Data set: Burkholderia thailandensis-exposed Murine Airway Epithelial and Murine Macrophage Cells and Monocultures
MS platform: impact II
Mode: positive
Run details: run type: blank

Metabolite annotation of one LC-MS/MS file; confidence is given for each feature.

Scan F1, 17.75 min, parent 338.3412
peak 69.069 / 0.070 <C5H9+>; peak 81.069 / 0.064 <C6H9+>;
peak 83.085 / 0.156 <C6H11+>; peak 93.070 / 0.055 <C7H9+>;
peak 95.085 / 0.092 <C7H11+>; peak 97.101 / 0.133 <C7H13+>;
peak 100.075 / 0.064 <C5H10NO+>; peak 107.085 / 0.047 <C8H11+>;
peak 111.117 / 0.047 <C8H15+>; peak 114.091 / 0.056 <C6H12NO+>;
peak 121.101 / 0.058 <C9H13+>; peak 303.304 / 0.077 <C22H39+>;
peak 321.315 / 0.187 <C22H41O+>; peak 338.341 / 1.000 <C22H44NO+ (precursor)>
Annotation: Composition C22H44NO+; not identified further. Class: Fatty Acyls.

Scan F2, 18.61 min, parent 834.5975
peak 86.096 / 0.072 <C5H12N+>; peak 146.981 / 0.131;
peak 184.073 / 1.000 <C5H15NO4P+>; peak 185.076 / 0.052;
peak 832.579 / 0.103; peak 834.597 / 0.132 <C48H85NO8P+ (precursor)>
Annotation: [M+H]+ of PC 40:6, C48H84NO8P.

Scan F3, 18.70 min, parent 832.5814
peak 86.096 / 0.134 <C5H12N+>; peak 184.073 / 1.000 <C5H15NO4P+>;
peak 341.305 / 0.040; peak 649.515 / 0.111 <C36H74O7P+>;
peak 832.581 / 0.621 <C48H83NO8P+ (precursor)>
Annotation: phosphatidylcholine; PC 40:7; C48H82NO8P; [M+H]+.

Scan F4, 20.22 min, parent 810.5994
peak 86.096 / 0.144 <C5H12N+>; peak 125.000 / 0.087 <C2H6O4P+>;
peak 146.982 / 0.098; peak 184.074 / 1.000 <C5H15NO4P+>;
peak 185.077 / 0.156; peak 810.600 / 0.057 <C46H85NO8P+ (precursor)>
Annotation: Ion C46H85NO8P+, likely [M+H]+ of C46H84NO8P; structure open. Class: Glycerophospholipids.

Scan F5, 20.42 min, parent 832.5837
peak 86.096 / 0.082 <C5H12N+>; peak 184.073 / 1.000 <C5H15NO4P+>;
peak 649.515 / 0.046 <C36H74O7P+>; peak 830.565 / 0.063;
peak 832.579 / 0.208 <C48H83NO8P+ (precursor)>
Annotation: Ion C48H83NO8P+, likely [M+H]+ of C48H82NO8P; structure open. Class: Glycerophospholipids.

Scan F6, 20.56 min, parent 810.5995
peak 86.096 / 0.053 <C5H12N+>; peak 184.073 / 1.000 <C5H15NO4P+>;
peak 808.580 / 0.122; peak 810.598 / 0.216 <C46H85NO8P+ (precursor)>
Annotation: Ion C46H85NO8P+, likely [M+H]+ of C46H84NO8P; structure open. Class: Glycerophospholipids.

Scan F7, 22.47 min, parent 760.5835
peak 86.097 / 0.038; peak 101.071 / 0.107;
peak 184.073 / 1.000 <C5H15NO4P+>; peak 760.585 / 0.151 <C42H83NO8P+ (precursor)>
Annotation: Ion C42H83NO8P+, likely [M+H]+ of C42H82NO8P; structure open.
